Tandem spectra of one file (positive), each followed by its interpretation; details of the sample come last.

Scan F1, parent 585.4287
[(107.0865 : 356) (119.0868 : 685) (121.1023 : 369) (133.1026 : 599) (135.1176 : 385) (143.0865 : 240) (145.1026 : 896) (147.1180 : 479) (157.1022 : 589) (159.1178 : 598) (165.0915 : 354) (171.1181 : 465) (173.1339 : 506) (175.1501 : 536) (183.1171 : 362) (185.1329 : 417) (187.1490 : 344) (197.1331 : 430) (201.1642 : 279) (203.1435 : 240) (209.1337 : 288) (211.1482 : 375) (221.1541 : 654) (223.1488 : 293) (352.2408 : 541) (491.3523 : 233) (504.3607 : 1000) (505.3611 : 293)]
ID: Tentative composition C40H57O3+. Estimated probability 0.55. Eluted at 9.4 min.
Peak formulas, by exact mass: 107.0865: C8H11+ | 119.0868: C9H11+ | 121.1023: C9H13+ | 133.1026: C10H13+ | 135.1176: C10H15+ | 143.0865: C11H11+ | 145.1026: C11H13+ | 147.1180: C11H15+ | 157.1022: C12H13+ | 159.1178: C12H15+ | 165.0915: C10H13O2+ | 171.1181: C13H15+ | 173.1339: C13H17+ | 175.1501: C13H19+ | 183.1171: C14H15+ | 185.1329: C14H17+ | 187.1490: C14H19+ | 197.1331: C15H17+ | 201.1642: C15H21+ | 203.1435: C14H19O+ | 209.1337: C16H17+ | 221.1541: C14H21O2+ | 223.1488: C17H19+ | 352.2408: C24H32O2+• | 504.3607: C34H48O3+•
Structure candidates for C40H56O3 [M+H]+, most likely first: Antheraxanthin, CC(C=CC=C(C)C=CC1=C(C)CC(O)CC1(C)C)=CC=CC=C(C)C=CC=C(C)C=CC12OC1(C)CC(O)CC2(C)C 0.14 | capsanthin, CC(C=CC=C(C)C=CC(=O)C1(C)CC(O)CC1(C)C)=CC=CC=C(C)C=CC=C(C)C=CC1=C(C)CC(O)CC1(C)C 0.08 | Flavoxanthin, CC(C=CC=C(C)C=CC1C(C)=CC(O)CC1(C)C)=CC=CC=C(C)C=CC=C(C)C1C=C2C(C)(C)CC(O)CC2(C)O1 0.04 | something else 0.74

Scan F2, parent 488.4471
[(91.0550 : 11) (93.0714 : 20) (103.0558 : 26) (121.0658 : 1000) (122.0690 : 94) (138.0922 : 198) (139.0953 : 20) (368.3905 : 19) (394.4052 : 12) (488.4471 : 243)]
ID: C32H57NO2, seen as [M+H]+. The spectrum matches N-Tetracosanoyltyramine, O=C(CCCCCCCCCCCCCCCCCCCCCCC)NCCc1ccc(O)cc1 (MSI level 2). The spectrum does not place double bonds or branches. (Benzenoids / Phenols). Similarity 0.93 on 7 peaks. Eluted at 10.8 min.
Peak formulas, by exact mass: 91.0550: C7H7+ | 93.0714: C7H9+ | 103.0558: C8H7+ | 121.0658: C8H9O+ | 138.0922: C8H12NO+ | 368.3905: C24H50NO+ | 394.4052: C26H52NO+ loss of C6H6O | 488.4471: precursor

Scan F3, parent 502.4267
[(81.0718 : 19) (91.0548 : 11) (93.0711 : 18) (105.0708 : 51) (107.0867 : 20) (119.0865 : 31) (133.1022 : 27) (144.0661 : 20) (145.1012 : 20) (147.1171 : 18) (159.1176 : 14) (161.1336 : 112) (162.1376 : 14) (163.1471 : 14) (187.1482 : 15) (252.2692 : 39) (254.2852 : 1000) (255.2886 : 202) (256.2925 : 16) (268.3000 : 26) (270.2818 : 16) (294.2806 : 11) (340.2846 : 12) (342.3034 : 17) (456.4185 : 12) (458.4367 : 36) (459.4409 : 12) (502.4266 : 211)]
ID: Best formula C32H55NO3 as [M+H]+; not identified further. Eluted at 11.0 min.
Peak formulas, by exact mass: 105.0708: C8H9+ | 161.1336: C12H17+ | 254.2852: C17H36N+ | 502.4266: precursor

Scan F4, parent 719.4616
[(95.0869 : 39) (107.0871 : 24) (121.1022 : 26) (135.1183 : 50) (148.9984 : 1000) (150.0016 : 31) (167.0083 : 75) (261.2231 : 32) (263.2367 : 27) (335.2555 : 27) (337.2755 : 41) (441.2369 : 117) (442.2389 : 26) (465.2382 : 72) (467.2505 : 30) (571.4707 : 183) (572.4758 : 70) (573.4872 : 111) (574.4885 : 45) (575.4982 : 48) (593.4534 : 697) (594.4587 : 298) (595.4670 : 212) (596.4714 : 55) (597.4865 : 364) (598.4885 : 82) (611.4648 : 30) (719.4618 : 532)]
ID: Not annotated. Eluted at 12.8 min.

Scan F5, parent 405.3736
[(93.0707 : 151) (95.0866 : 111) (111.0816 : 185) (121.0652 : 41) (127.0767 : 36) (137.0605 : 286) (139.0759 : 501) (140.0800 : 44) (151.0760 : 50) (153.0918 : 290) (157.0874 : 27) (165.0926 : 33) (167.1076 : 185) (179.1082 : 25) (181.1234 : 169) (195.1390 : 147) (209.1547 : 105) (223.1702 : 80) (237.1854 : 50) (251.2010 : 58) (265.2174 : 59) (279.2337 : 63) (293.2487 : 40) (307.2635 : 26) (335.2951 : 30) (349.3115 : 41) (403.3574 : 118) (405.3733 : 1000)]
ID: Level 4: C27H49O2+. Eluted at 10.8 min.
Peak formulas, by exact mass: 93.0707: C7H9+ | 95.0866: C7H11+ | 111.0816: C7H11O+ | 121.0652: C8H9O+ | 127.0767: C7H11O2+ | 137.0605: C8H9O2+ | 139.0759: C8H11O2+ | 151.0760: C9H11O2+ | 153.0918: C9H13O2+ | 165.0926: C10H13O2+ | 167.1076: C10H15O2+ | 179.1082: C11H15O2+ | 181.1234: C11H17O2+ | 195.1390: C12H19O2+ | 209.1547: C13H21O2+ | 223.1702: C14H23O2+ | 237.1854: C15H25O2+ | 251.2010: C16H27O2+ | 265.2174: C17H29O2+ | 279.2337: C18H31O2+ | 293.2487: C19H33O2+ | 307.2635: C20H35O2+ loss of C7H14 | 335.2951: C22H39O2+ loss of C5H10 | 349.3115: C23H41O2+ loss of C4H8 | 405.3733: precursor

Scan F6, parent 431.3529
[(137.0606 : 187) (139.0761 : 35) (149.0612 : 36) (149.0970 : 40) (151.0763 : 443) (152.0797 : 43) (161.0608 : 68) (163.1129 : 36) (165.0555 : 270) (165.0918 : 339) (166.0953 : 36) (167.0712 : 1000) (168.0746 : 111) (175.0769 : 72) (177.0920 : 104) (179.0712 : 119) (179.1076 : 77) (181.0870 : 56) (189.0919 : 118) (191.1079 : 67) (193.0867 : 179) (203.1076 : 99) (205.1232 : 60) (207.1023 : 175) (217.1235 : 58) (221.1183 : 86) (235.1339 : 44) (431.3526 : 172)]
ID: Tentative composition C28H47O3+. Estimated probability 0.72. Eluted at 10.6 min.
Peak formulas, by exact mass: 137.0606: C8H9O2+ | 151.0763: C9H11O2+ | 161.0608: C10H9O2+ | 165.0555: C9H9O3+ | 165.0918: C10H13O2+ | 167.0712: C9H11O3+ | 175.0769: C11H11O2+ | 177.0920: C11H13O2+ | 179.0712: C10H11O3+ | 179.1076: C11H15O2+ | 181.0870: C10H13O3+ | 189.0919: C12H13O2+ | 191.1079: C12H15O2+ | 193.0867: C11H13O3+ | 203.1076: C13H15O2+ | 205.1232: C13H17O2+ | 207.1023: C12H15O3+ | 217.1235: C14H17O2+ | 221.1183: C13H17O3+ | 235.1339: C14H19O3+ | 431.3526: precursor

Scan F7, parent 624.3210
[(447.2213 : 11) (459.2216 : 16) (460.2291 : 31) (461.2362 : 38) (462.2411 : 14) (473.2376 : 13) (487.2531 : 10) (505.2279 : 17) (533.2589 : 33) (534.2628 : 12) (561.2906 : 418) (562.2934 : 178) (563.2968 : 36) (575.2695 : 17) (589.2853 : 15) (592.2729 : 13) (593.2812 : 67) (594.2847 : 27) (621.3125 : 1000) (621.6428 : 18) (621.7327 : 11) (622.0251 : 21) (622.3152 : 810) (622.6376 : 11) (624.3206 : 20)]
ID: No annotation. Eluted at 9.7 min.

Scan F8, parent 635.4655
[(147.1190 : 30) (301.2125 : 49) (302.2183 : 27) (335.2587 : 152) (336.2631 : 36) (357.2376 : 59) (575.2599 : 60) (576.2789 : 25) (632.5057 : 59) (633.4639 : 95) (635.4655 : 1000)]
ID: No annotation. Eluted at 10.9 min.

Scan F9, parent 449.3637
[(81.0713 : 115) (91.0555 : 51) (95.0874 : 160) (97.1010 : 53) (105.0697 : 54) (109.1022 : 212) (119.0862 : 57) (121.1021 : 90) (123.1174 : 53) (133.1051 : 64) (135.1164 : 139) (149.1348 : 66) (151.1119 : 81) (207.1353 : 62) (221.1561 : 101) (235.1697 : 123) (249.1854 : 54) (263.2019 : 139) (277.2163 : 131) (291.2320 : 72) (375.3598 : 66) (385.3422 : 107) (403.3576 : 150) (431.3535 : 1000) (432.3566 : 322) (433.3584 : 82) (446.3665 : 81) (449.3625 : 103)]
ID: Ion formula C28H49O4+; adduct and structure open. Estimated probability 0.97. Eluted at 9.5 min.
Peak formulas, by exact mass: 81.0713: C6H9+ | 91.0555: C7H7+ | 97.1010: C7H13+ | 105.0697: C8H9+ | 109.1022: C8H13+ | 119.0862: C9H11+ | 121.1021: C9H13+ | 123.1174: C9H15+ | 151.1119: C10H15O+ | 221.1561: C14H21O2+ | 235.1697: C15H23O2+ | 249.1854: C16H25O2+ | 263.2019: C17H27O2+ | 403.3576: C27H47O2+ loss of CH2O2 | 431.3535: C28H47O3+ loss of H2O | 449.3625: precursor
Structure candidates for C28H48O4 [M+H]+, most likely first: Typhasterol, CC(C)C(C)C(O)C(O)C(C)C1CCC2C3CC(=O)C4CC(O)CCC4(C)C3CCC12C 0.30 | something else 0.70

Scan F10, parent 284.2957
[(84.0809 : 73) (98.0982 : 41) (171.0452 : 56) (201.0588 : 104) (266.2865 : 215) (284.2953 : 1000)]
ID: Ion formula C18H38NO+; adduct and structure open. Estimated probability 1.00. Eluted at 9.8 min.
Peak formulas, by exact mass: 84.0809: C5H10N+ | 266.2865: C18H36N+ loss of H2O | 284.2953: precursor

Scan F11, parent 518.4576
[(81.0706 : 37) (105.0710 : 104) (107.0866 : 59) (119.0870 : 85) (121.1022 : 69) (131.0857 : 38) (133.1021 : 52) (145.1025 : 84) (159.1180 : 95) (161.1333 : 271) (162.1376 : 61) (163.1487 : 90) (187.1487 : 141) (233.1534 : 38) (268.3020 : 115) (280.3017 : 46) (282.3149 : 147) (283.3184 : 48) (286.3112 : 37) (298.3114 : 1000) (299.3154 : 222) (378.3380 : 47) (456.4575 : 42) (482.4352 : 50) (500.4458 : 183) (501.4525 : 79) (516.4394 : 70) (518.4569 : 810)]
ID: Tentative composition C33H60NO3+. Estimated probability 0.54. Eluted at 11.0 min.
Peak formulas, by exact mass: 105.0710: C8H9+ | 107.0866: C8H11+ | 119.0870: C9H11+ | 121.1022: C9H13+ | 133.1021: C10H13+ | 145.1025: C11H13+ | 159.1180: C12H15+ | 161.1333: C12H17+ | 163.1487: C12H19+ | 187.1487: C14H19+ | 268.3020: C18H38N+ | 280.3017: C19H38N+ | 298.3114: C19H40NO+ | 378.3380: C24H44NO2+ | 456.4575: C32H58N+ loss of CH2O3 | 518.4569: precursor

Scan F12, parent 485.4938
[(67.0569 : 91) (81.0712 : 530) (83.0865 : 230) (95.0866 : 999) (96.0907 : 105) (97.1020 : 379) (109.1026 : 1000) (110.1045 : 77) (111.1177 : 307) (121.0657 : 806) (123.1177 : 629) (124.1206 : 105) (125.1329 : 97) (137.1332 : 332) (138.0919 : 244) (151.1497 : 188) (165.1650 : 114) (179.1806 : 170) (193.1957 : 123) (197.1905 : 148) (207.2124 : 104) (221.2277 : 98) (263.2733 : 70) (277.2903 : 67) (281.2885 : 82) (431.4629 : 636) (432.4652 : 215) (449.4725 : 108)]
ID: C31H65O3+; most likely C31H64O3 as [M+H]+. No structure assigned. Likely class: Fatty Acyls. Estimated probability 0.93. Eluted at 10.8 min.
Peak formulas, by exact mass: 81.0712: C6H9+ | 83.0865: C6H11+ | 95.0866: C7H11+ | 97.1020: C7H13+ | 109.1026: C8H13+ | 111.1177: C8H15+ | 123.1177: C9H15+ | 125.1329: C9H17+ | 137.1332: C10H17+ | 151.1497: C11H19+ | 165.1650: C12H21+ | 179.1806: C13H23+ | 193.1957: C14H25+ | 197.1905: C13H25O+ | 207.2124: C15H27+ | 221.2277: C16H29+ | 431.4629: C31H59+ loss of 3 H2O | 449.4725: C31H61O+ loss of 2 H2O
Structure candidates for C31H64O3 [M+H]+, most likely first: 4-methyltriacontane-3,9,11-triol, CCCCCCCCCCCCCCCCCCCC(O)CC(O)CCCCC(C)C(O)CC 0.10 | something else 0.90

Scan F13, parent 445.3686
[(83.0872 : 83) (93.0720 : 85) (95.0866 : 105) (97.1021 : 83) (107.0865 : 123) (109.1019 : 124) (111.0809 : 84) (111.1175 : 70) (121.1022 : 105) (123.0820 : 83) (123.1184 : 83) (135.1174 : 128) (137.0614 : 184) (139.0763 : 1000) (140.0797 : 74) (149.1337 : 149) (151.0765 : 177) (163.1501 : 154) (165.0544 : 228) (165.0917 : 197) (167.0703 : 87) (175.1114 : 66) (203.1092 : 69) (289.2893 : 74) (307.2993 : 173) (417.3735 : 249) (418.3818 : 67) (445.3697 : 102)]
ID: Ion formula C29H49O3+; adduct and structure open. Estimated probability 0.98. Eluted at 10.7 min.
Peak formulas, by exact mass: 95.0866: C7H11+ | 97.1021: C7H13+ | 107.0865: C8H11+ | 109.1019: C8H13+ | 111.0809: C7H11O+ | 111.1175: C8H15+ | 121.1022: C9H13+ | 123.0820: C8H11O+ | 123.1184: C9H15+ | 135.1174: C10H15+ | 137.0614: C8H9O2+ | 139.0763: C8H11O2+ | 149.1337: C11H17+ | 151.0765: C9H11O2+ | 163.1501: C12H19+ | 165.0917: C10H13O2+ | 417.3735: C28H49O2+ loss of CO | 445.3697: precursor

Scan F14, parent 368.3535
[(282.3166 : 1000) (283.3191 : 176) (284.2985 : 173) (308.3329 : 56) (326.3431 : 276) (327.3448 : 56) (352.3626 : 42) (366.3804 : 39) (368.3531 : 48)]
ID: Ion formula C23H46NO2+; adduct and structure open. Estimated probability 0.99. Eluted at 10.5 min.
Peak formulas, by exact mass: 282.3166: C19H40N+ loss of C4H6O2 | 308.3329: C21H42N+ loss of C2H4O2 | 326.3431: C21H44NO+ loss of C2H2O | 368.3531: precursor

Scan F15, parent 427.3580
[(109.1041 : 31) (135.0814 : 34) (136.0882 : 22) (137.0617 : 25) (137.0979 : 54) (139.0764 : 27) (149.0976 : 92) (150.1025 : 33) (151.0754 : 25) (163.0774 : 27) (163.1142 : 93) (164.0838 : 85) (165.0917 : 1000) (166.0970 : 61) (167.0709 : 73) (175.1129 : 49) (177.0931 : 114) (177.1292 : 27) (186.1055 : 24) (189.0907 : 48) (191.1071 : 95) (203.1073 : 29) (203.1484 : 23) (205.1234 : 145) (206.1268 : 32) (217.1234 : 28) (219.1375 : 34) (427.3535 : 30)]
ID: Ion formula C29H47O2+; adduct and structure open. Likely class: Prenol lipids. Estimated probability 0.94. Eluted at 10.3 min.
Peak formulas, by exact mass: 137.0979: C9H13O+ | 149.0976: C10H13O+ | 165.0917: C10H13O2+ | 175.1129: C12H15O+ | 177.0931: C11H13O2+ | 191.1071: C12H15O2+ | 205.1234: C13H17O2+
Structure candidates for C29H46O2 [M+H]+, most likely first: CC(C)=CCCC(C)=CCCC(C)CCCC1(C)CCc2c(C)c(O)c(C)c(C)c2O1 0.48 | something else 0.52

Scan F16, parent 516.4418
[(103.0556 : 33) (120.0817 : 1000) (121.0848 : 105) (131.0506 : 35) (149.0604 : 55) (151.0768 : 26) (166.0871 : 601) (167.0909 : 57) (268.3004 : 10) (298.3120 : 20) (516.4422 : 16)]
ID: [M+H]+ of C33H57NO3; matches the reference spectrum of CCCCCCCCCCCCCCCCCCCCCCCC(=O)NC(Cc1ccccc1)C(=O)O. The spectrum does not place double bonds or branches. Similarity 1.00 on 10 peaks. Eluted at 10.9 min.
Peak formulas, by exact mass: 103.0556: C8H7+ | 120.0817: C8H10N+ | 131.0506: C9H7O+ | 149.0604: C9H9O2+ | 151.0768: C9H11O2+ | 166.0871: C9H12NO2+ | 268.3004: C18H38N+ | 298.3120: C19H40NO+ | 516.4422: precursor

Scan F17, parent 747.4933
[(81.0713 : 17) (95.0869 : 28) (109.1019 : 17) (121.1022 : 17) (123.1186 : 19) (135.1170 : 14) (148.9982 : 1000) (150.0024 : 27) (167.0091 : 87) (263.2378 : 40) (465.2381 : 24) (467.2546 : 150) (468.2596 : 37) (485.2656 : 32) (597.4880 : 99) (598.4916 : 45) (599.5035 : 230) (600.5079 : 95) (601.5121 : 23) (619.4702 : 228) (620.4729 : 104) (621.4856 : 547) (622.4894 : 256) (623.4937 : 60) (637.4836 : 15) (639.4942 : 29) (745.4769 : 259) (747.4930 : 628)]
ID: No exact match. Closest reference: PG 36:4 ([M+Na]+ 793.4990), shifted by -46.0055 (-CH2O2). Ion C41H73NaO8P+, neutral C41H73O8P. The formula is firmer than the structure. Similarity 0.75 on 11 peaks. Eluted at 12.9 min.
Peak formulas, by exact mass: 121.1022: C9H13+ | 148.9982: C2H7NaO4P+ | 467.2546: C23H41NaO6P+ | 599.5035: C37H68NaO4+ | 639.4942: C39H69NaO3P+ | 747.4930: precursor

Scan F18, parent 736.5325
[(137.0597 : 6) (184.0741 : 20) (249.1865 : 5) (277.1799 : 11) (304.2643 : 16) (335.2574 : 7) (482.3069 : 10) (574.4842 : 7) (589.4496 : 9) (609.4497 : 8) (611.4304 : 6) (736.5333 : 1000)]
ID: [M+H]+ of PC O-34:6, C42H74NO7P (rule-based lipid annotation). Eluted at 10.0 min.
Peak formulas, by exact mass: 137.0597: C8H9O2+ | 184.0741: C5H15NO4P+ | 249.1865: C16H25O2+ | 304.2643: C20H34NO+ | 482.3069: C26H45NO5P+ | 609.4497: C39H62O3P+ | 736.5333: precursor

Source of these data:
Source given for the study: food metagenome
Instrument: maXis
Study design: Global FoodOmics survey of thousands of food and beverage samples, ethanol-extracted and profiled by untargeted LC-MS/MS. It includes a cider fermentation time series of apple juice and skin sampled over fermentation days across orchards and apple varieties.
This injection: extract: ethanol-water; material: food; method: C18 reverse phase, positive ESI, maXis Impact HD
Study: GFOP - Food - Plate1-26;28
Tags: Food, Global FoodOmics, GFOP, Beverage
